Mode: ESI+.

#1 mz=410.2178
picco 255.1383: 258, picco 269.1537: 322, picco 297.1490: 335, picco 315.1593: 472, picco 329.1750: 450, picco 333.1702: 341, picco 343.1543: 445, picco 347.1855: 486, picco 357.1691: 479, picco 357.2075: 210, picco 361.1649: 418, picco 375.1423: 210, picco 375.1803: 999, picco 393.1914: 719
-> Likely formula C21H28O7 ([M+NH4]+, ion C21H32NO7+). Elutes at 7.5 min.
Assigned peaks: 269.1537 = C18H21O2+; 297.1490 = C19H21O3+; 315.1593 = C19H23O4+ (loss of C2H9NO3); 329.1750 = C20H25O4+ (loss of CH7NO3); 333.1702 = C19H25O5+ (loss of C2H7NO2); 343.1543 = C20H23O5+ (loss of CH9NO2); 347.1855 = C20H27O5+ (loss of CH5NO2); 357.1691 = C21H25O5+ (loss of 2 H2O + NH3); 361.1649 = C20H25O6+ (loss of CH7NO); 375.1803 = C21H27O6+ (loss of H2O + NH3); 393.1914 = C21H29O7+ (loss of NH3)

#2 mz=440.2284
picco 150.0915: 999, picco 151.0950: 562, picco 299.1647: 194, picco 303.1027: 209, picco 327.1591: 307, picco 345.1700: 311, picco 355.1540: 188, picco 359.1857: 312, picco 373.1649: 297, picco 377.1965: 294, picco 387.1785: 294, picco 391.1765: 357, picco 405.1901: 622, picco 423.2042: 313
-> Composition C22H34NO8+; not identified further. Elutes at 7.5 min.
Assigned peaks: 150.0915 = C9H12NO+; 299.1647 = C19H23O3+; 327.1591 = C20H23O4+; 345.1700 = C20H25O5+ (loss of C2H9NO3); 355.1540 = C21H23O5+ (loss of CH11NO3); 359.1857 = C21H27O5+ (loss of CH7NO3); 373.1649 = C21H25O6+ (loss of CH9NO2); 377.1965 = C21H29O6+ (loss of CH5NO2); 391.1765 = C21H27O7+ (loss of CH7NO); 405.1901 = C22H29O7+ (loss of H2O + NH3)

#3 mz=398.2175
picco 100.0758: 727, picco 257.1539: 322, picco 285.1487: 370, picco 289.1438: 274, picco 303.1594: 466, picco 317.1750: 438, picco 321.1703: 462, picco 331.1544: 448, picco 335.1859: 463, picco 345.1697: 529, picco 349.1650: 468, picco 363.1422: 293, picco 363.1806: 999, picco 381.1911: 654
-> Composition C20H32NO7+; not identified further. Elutes at 7.6 min.
Assigned peaks: 257.1539 = C17H21O2+; 285.1487 = C18H21O3+; 289.1438 = C17H21O4+; 303.1594 = C18H23O4+ (loss of C2H9NO3); 317.1750 = C19H25O4+ (loss of CH7NO3); 321.1703 = C18H25O5+ (loss of C2H7NO2); 331.1544 = C19H23O5+ (loss of CH9NO2); 335.1859 = C19H27O5+ (loss of CH5NO2); 345.1697 = C20H25O5+ (loss of 2 H2O + NH3); 349.1650 = C19H25O6+ (loss of CH7NO); 363.1806 = C20H27O6+ (loss of H2O + NH3); 381.1911 = C20H29O7+ (loss of NH3)

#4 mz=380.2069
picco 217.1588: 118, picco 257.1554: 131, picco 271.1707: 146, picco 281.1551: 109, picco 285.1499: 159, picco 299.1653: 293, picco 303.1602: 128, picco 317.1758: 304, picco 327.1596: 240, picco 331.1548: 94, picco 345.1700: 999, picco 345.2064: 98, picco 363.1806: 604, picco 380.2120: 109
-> Likely formula C20H26O6 ([M+NH4]+, ion C20H30NO6+). Elutes at 7.6 min.
Assigned peaks: 217.1588 = C15H21O+; 299.1653 = C19H23O3+ (loss of CH7NO3); 303.1602 = C18H23O4+ (loss of C2H7NO2); 317.1758 = C19H25O4+ (loss of CH5NO2); 327.1596 = C20H23O4+ (loss of 2 H2O + NH3); 331.1548 = C19H23O5+ (loss of CH7NO); 345.1700 = C20H25O5+ (loss of H2O + NH3); 363.1806 = C20H27O6+ (loss of NH3)

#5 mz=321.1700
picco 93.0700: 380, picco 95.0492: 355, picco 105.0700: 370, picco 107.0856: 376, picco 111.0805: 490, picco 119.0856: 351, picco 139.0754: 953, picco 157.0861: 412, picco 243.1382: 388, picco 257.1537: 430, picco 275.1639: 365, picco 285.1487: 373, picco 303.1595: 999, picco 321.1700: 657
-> Composition C18H25O5+; not identified further. Elutes at 7.6 min.
Assigned peaks: 93.0700 = C7H9+; 95.0492 = C6H7O+; 105.0700 = C8H9+; 107.0856 = C8H11+; 111.0805 = C7H11O+; 119.0856 = C9H11+; 139.0754 = C8H11O2+; 157.0861 = C8H13O3+; 243.1382 = C16H19O2+ (loss of C2H6O3); 257.1537 = C17H21O2+ (loss of CH2O2 + H2O); 275.1639 = C17H23O3+ (loss of CH2O2); 285.1487 = C18H21O3+ (loss of 2 H2O); 303.1595 = C18H23O4+ (loss of H2O); 321.1700 = C18H25O5+ precursor

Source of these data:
Source given for the study: Ocean Environmental Samples
MS platform: Q Exactive
Study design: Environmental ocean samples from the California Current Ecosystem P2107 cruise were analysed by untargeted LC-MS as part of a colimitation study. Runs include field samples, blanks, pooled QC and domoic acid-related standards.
Method: Q Exactive
Dataset: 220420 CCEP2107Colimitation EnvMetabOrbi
